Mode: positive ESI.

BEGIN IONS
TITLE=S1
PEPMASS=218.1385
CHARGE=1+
93.0714 3
95.0870 6
99.0444 31 C5H7O2+ (loss of C5H13NO2)
123.0805 7
125.0613 3
127.0755 9 C7H11O2+ (loss of C3H9NO2)
137.0961 7 C9H13O+ (loss of CH7NO3)
141.0927 6
147.0818 3
155.1085 12
165.0908 27 C10H13O2+ (loss of 2 H2O + NH3)
183.1014 100 C10H15O3+ (loss of H2O + NH3)
184.1046 16
194.9432 13
END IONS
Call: Composition C10H20NO4+; not identified further. Another ion of the same compound would help confirm this. tR 85 s.

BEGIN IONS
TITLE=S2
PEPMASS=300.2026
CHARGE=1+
86.0968 11
89.0601 100 C4H9O2+ (*CCOCCO)
90.0640 3
116.0721 9
133.0859 64 C6H13O3+ (*CCOCCOCCO)
134.0904 3
139.0403 7
177.1118 18
239.1515 3
283.1745 51 C12H27O7+ (loss of NH3)
284.1832 10
END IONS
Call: Hexaethylene glycol, OCCOCCOCCOCCOCCOCCO; C12H26O7, [M+NH4]+. No standard was run. Class: Organooxygen compounds. tR 84 s.
Ranked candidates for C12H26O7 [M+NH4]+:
Hexaethylene glycol, OCCOCCOCCOCCOCCOCCO 0.91
not listed 0.09

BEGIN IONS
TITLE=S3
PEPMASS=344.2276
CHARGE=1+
86.0969 24
87.0455 14
89.0602 100 C4H9O2+
123.0442 40 C7H7O2+
133.0861 80 C6H13O3+
139.0408 20
165.0569 35
175.1215 18
177.0552 9
177.1146 14 C11H15NO+•
181.0519 21
193.0493 65
199.1833 13
327.2009 38 C14H31O8+ (loss of NH3)
END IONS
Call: Composition C14H34NO8+; not identified further. tR 84 s.

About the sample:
Sample origin: Homo sapiens
Instrument: Q Exactive
Preparation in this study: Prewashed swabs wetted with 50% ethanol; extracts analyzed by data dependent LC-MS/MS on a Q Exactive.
Material: skin and surface swab
Extract: 50% ethanol swab
Title: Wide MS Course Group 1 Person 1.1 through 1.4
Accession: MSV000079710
